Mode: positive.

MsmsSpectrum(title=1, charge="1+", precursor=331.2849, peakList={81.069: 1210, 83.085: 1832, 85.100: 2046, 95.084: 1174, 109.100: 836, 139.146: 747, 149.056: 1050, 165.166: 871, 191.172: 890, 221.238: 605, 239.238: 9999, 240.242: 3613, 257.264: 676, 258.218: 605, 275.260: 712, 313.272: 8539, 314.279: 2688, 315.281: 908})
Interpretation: Level 3: C19H38O4 | [M+H]+ | MG 16:0 or isomer. Alternative with the same formula: Ceratodictyol. Belongs to monoacylglycerol. It comes off at 560 s.

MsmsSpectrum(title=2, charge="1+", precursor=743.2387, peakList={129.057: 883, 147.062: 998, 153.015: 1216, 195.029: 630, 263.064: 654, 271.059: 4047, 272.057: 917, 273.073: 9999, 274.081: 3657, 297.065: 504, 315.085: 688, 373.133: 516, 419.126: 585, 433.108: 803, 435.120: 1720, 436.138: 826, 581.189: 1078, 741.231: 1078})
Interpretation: C33H43O19+; most likely C33H42O19 as [M+H]+. No structure assigned. Likely class: Flavonoids. Estimated probability 0.93. It comes off at 131 s.

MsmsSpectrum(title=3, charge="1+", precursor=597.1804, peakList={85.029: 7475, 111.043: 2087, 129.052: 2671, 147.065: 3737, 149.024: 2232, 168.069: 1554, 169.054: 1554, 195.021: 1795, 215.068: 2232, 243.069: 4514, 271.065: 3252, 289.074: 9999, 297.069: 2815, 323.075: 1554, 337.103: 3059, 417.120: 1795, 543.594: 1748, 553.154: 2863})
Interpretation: C27H33O15+; most likely C27H32O15 as [M+H]+. No structure assigned. Estimated probability 0.99. It comes off at 114 s.

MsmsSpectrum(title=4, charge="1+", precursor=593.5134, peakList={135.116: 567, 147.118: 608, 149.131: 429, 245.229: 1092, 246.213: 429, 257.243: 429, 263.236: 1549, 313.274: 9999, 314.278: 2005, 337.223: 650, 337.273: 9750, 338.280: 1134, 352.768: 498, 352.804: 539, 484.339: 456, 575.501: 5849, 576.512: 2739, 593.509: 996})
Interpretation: C37H69O5+; most likely C37H68O5 as [M+H]+. No structure assigned. Likely class: Glycerolipids. Estimated probability 0.96. It comes off at 759 s.

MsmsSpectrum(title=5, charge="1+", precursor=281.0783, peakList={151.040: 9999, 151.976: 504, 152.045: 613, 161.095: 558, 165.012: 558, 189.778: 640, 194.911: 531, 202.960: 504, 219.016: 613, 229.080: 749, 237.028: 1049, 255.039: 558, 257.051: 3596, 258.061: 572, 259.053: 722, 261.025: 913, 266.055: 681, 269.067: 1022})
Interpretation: The ion is C15H14NaO4+. Another ion of the same compound would help confirm this. Estimated probability 0.95. It comes off at 128 s.

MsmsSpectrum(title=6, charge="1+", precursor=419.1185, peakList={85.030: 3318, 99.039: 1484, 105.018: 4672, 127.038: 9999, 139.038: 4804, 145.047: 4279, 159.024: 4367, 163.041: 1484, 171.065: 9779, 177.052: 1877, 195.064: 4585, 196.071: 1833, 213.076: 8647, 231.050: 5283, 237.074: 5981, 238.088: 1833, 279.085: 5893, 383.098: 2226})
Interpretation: C17H23O12+; most likely C17H22O12 as [M+H]+. No structure assigned. Likely class: Organooxygen compounds. Estimated probability 0.94. It comes off at 94 s.
Possible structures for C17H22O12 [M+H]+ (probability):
COc1cc(OC2OC(COC(=O)CC(=O)O)C(O)C(O)C2O)cc(OC)c1O (in silico): 0.10
COc1cc(OC2OC(COC(=O)CC(=O)O)C(O)C(O)C2O)cc(O)c1OC (in silico): 0.03
not listed: 0.87

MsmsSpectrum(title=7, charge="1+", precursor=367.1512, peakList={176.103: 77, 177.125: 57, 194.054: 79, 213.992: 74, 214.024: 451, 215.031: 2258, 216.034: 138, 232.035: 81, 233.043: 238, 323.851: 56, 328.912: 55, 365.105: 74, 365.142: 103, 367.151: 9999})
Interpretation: C20H24NaO5+; most likely C20H24O5 as [M+Na]+. No structure assigned. Likely class: Coumarins and derivatives. Estimated probability 0.97. It comes off at 340 s.
Possible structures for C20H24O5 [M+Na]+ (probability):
COc1cc2ccc(=O)oc2cc1OCC=C(C)CCC=C(C)CO: 0.08
C=C(C)C(O)CCC(C)=CCOc1cc2oc(=O)ccc2cc1OC: 0.04
COc1c(OCC=C(C)CCC2OC2(C)C)ccc2ccc(=O)oc12: 0.03
not listed: 0.85

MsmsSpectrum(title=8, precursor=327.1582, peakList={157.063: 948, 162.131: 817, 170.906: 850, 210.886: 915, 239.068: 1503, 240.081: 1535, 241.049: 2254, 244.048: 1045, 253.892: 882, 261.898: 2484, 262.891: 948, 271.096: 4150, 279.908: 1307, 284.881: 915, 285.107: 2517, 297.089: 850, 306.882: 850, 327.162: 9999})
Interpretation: Unassigned. It comes off at 680 s.

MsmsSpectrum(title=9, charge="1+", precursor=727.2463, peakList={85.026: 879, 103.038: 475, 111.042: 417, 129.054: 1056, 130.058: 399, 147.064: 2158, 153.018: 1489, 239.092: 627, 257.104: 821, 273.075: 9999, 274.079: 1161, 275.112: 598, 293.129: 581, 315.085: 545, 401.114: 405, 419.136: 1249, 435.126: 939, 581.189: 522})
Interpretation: C33H43O18+; most likely C33H42O18 as [M+H]+. No structure assigned. Likely class: Flavonoids. Estimated probability 0.96. It comes off at 157 s.
Possible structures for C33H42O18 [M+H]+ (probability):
Naringin 6''-rhamnoside, CC1OC(OCC2OC(Oc3cc(O)c4c(c3)OC(c3ccc(O)cc3)CC4=O)C(OC3OC(C)C(O)C(O)C3O)C(O)C2O)C(O)C(O)C1O: 0.16
CC1OC(OC2C(OC3C(Oc4cc(O)c5c(c4)OC(c4ccc(O)cc4)CC5=O)OC(CO)C(O)C3O)OC(C)C(O)C2O)C(O)C(O)C1O (in silico): 0.04
not listed: 0.80

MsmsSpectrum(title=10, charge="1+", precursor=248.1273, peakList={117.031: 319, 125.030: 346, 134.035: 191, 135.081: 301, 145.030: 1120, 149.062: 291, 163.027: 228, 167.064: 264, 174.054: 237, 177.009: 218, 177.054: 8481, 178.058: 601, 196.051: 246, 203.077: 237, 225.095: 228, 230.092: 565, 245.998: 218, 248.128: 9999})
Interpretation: The ion is C14H18NO3+. Another ion of the same compound would help confirm this. Estimated probability 0.91. It comes off at 98 s.

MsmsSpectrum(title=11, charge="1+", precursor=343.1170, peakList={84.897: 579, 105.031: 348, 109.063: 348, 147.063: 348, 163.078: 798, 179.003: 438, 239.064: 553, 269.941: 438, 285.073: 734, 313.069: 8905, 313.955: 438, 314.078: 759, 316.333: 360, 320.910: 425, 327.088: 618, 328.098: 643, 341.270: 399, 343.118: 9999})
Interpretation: C19H19O6+; most likely C19H18O6 as [M+H]+. No structure assigned. Estimated probability 0.91. It comes off at 296 s.

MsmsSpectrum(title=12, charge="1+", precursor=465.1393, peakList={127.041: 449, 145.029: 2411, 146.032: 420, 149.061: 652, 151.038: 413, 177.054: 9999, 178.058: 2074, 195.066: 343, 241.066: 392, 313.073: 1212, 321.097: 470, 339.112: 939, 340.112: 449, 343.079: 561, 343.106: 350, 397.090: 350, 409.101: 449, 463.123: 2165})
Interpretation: C22H25O11+; most likely C22H24O11 as [M+H]+. No structure assigned. Likely class: Cinnamic acids and derivatives. Estimated probability 0.95. It comes off at 157 s.
Possible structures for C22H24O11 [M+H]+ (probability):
COc1cc(C=CC(=O)OCC2OC(Oc3c(C)occc3=O)C(O)C(O)C2O)ccc1O: 0.49
not listed: 0.51

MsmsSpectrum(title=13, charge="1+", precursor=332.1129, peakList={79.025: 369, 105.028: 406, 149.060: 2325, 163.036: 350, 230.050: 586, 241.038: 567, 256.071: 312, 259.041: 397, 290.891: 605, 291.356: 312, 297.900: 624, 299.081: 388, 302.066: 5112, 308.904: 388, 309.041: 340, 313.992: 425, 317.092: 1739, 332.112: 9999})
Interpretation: C17H18NO6+; most likely C17H17NO6 as [M+H]+. No structure assigned. Likely class: Quinolines and derivatives. Estimated probability 0.91. It comes off at 309 s.
Possible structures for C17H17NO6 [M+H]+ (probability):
Citibrasine, COc1c(OC)c(OC)c2c(c1O)c(=O)c1cccc(O)c1n2C: 0.20
Atalafoline, COc1ccc2c(=O)c3c(O)c(OC)c(O)cc3n(C)c2c1OC: 0.03
not listed: 0.77

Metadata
Organism or sample type: Citrus sinensis
Mass spectrometer: maXis 4G
Preparation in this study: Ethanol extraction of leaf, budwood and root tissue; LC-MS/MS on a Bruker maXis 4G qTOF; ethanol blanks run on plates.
Sample metadata: health: Survivor; strain: Ruby Red scion; setting: orchard grove; disease rating: 2; material: Budwood; genotype: rootstock 897 (Cleo x Flying Dragon Trifoliate); extract: ethanol
Project: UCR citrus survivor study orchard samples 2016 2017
